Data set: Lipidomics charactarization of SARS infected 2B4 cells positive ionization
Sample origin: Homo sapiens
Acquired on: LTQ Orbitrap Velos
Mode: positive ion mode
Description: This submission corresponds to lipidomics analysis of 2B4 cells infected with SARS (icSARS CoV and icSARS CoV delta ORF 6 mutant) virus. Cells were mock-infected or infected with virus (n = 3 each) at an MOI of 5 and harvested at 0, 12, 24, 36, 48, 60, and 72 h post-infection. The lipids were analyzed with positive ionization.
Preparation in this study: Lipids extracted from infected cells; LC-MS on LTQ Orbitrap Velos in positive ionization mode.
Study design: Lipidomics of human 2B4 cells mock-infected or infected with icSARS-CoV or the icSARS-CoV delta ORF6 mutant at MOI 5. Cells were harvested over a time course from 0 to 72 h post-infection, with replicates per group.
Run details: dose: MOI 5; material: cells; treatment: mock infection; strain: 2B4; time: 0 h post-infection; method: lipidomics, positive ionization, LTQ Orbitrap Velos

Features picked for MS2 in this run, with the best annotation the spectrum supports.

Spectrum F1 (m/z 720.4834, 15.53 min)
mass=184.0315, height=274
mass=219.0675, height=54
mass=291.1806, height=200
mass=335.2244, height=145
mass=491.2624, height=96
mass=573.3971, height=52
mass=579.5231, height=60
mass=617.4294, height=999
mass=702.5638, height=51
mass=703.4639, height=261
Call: No annotation.

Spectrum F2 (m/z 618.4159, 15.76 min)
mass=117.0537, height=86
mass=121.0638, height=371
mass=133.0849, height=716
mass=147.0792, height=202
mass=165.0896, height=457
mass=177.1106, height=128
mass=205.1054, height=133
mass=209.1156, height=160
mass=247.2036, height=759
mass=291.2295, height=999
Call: Ion C32H60NO10+, likely [M+NH4]+ of C32H56O10; structure open. Class: Benzene and substituted derivatives. Confidence 0.92.
Assigned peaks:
117.0537 C5H9O3+
121.0638 C8H9O+
133.0849 C6H13O3+
147.0792 C10H11O+
165.0896 C10H13O2+
177.1106 C8H17O4+
205.1054 C9H17O5+
209.1156 C12H17O3+
247.2036 C17H27O+
291.2295 C19H31O2+
Chance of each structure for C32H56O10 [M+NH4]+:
CCCCCCCCCc1ccc(OCCOCCOCCOCCOCCOCCOCCOCCC(=O)O)cc1 0.48
CCCCCCCCCc1ccc(OCCOCCOCCOCCOCCOCCOCCOCC(=O)OC)cc1 0.06
not listed 0.46

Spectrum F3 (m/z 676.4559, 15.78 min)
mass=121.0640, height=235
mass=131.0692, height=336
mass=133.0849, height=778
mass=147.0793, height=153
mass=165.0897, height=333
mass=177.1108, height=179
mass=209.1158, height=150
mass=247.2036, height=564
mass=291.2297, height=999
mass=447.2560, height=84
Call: Ion formula C35H66NO11+; adduct and structure open. Class: Phenol ethers. Confidence 0.98.
Assigned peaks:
121.0640 C8H9O+
131.0692 C6H11O3+
133.0849 C6H13O3+
147.0793 C10H11O+
165.0897 C10H13O2+
177.1108 C8H17O4+
209.1158 C12H17O3+
247.2036 C17H27O+
291.2297 C19H31O2+
447.2560 C22H39O9+

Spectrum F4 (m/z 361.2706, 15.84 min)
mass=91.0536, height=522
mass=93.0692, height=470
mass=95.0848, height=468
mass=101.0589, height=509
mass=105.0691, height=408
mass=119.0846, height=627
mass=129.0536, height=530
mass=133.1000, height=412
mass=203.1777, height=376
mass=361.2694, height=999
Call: Ion formula C23H37O3+; adduct and structure open. Confidence 1.00.
Assigned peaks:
91.0536 C7H7+
93.0692 C7H9+
95.0848 C7H11+
101.0589 C5H9O2+
105.0691 C8H9+
119.0846 C9H11+
129.0536 C6H9O3+
133.1000 C10H13+
203.1777 C15H23+
361.2694 C23H37O3+ (precursor)

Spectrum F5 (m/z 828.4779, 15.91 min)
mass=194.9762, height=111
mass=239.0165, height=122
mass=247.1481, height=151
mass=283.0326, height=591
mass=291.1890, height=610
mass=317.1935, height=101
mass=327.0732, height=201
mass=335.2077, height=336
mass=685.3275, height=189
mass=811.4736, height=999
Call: Unassigned.

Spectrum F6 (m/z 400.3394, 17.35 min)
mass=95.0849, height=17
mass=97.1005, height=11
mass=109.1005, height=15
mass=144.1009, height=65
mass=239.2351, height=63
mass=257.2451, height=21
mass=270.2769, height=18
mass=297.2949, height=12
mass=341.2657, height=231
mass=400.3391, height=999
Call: C23H46NO4, [M]+: CAR 16:0 or an isomer (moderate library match). (acylcarnitine).
Assigned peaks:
144.1009 C7H14NO2+
239.2351 C16H31O+
257.2451 C16H33O2+
341.2657 C20H37O4+ (loss of C3H9N)
400.3391 C23H46NO4+ (precursor)

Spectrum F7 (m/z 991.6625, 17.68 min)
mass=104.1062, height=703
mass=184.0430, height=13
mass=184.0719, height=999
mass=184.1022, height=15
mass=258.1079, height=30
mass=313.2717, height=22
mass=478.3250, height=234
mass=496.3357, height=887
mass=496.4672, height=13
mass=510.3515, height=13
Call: Ion formula C48H101N2O14P2+; adduct and structure open. Class: Glycerophospholipids. Confidence 0.99.
Assigned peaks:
104.1062 C5H14NO+
184.0719 C5H15NO4P+
478.3250 C24H49NO6P+
496.3357 C24H51NO7P+

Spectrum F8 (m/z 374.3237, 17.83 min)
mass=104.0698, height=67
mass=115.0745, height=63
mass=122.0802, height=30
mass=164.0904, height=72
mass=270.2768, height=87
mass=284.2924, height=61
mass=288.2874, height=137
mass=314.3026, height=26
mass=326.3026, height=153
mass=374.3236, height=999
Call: Tentative composition C21H44NO4+. Confidence 0.78.
Assigned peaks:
104.0698 C4H10NO2+
115.0745 C6H11O2+
122.0802 C4H12NO3+
164.0904 C6H14NO4+
270.2768 C17H36NO+
284.2924 C18H38NO+ (loss of C3H6O3)
288.2874 C17H38NO2+ (loss of C4H6O2)
314.3026 C19H40NO2+ (loss of C2H4O2)
326.3026 C20H40NO2+ (loss of CH4O2)
374.3236 C21H44NO4+ (precursor)

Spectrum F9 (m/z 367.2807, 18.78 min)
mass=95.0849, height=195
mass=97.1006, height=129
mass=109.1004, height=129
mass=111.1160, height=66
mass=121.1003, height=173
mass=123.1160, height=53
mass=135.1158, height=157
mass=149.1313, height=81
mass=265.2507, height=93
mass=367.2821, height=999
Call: Ion formula C22H39O4+; adduct and structure open. Confidence 0.99.
Assigned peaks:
95.0849 C7H11+
97.1006 C7H13+
109.1004 C8H13+
111.1160 C8H15+
121.1003 C9H13+
123.1160 C9H15+
135.1158 C10H15+
149.1313 C11H17+
265.2507 C18H33O+
367.2821 C22H39O4+ (precursor)

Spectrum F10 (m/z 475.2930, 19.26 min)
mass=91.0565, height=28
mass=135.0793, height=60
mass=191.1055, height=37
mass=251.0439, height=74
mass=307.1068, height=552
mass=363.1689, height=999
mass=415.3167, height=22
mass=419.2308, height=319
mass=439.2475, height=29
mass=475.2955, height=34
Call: Ion C28H44O4P+, likely [M+H]+ of C28H43O4P; structure open. Class: Organic phosphoric acids and derivatives. Confidence 0.98.
Assigned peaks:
135.0793 C9H11O+
251.0439 C12H12O4P+
307.1068 C16H20O4P+
363.1689 C20H28O4P+
419.2308 C24H36O4P+ (loss of C4H8)
475.2955 C28H44O4P+ (precursor)
Chance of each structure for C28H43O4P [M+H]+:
bis(2,4-ditert-butylphenyl) hydrogen phosphate, CC(C)(C)c1ccc(OP(=O)(O)Oc2ccc(C(C)(C)C)cc2C(C)(C)C)c(C(C)(C)C)c1 0.35
not listed 0.65

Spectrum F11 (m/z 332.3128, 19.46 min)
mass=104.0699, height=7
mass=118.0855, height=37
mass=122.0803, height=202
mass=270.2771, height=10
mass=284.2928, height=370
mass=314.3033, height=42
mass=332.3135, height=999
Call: Ion C19H42NO3+, likely [M+H]+ of C19H41NO3; structure open. Confidence 0.78.
Assigned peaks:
118.0855 C5H12NO2+
122.0803 C4H12NO3+
284.2928 C18H38NO+ (loss of CH4O2)
314.3033 C19H40NO2+ (loss of H2O)
332.3135 C19H42NO3+ (precursor)
Chance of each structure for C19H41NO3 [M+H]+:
CCCCCCCCCCCCCCC[N+]([O-])(CCO)CCO (in silico) 0.20
not listed 0.80

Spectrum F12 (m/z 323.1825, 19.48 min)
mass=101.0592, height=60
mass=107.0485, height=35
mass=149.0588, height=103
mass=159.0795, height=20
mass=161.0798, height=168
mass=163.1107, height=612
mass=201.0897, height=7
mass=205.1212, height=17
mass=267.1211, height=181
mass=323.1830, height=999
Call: Tentative composition C18H27O5+. Confidence 0.60.
Assigned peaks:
101.0592 C5H9O2+
107.0485 C7H7O+
149.0588 C9H9O2+
161.0798 C7H13O4+
163.1107 C11H15O+
267.1211 C14H19O5+ (loss of C4H8)
323.1830 C18H27O5+ (precursor)
Chance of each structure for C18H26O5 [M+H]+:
CC(C)(C)c1cc(CCC(=O)OCC2(CO)COC2)ccc1O (in silico) 0.14
not listed 0.86
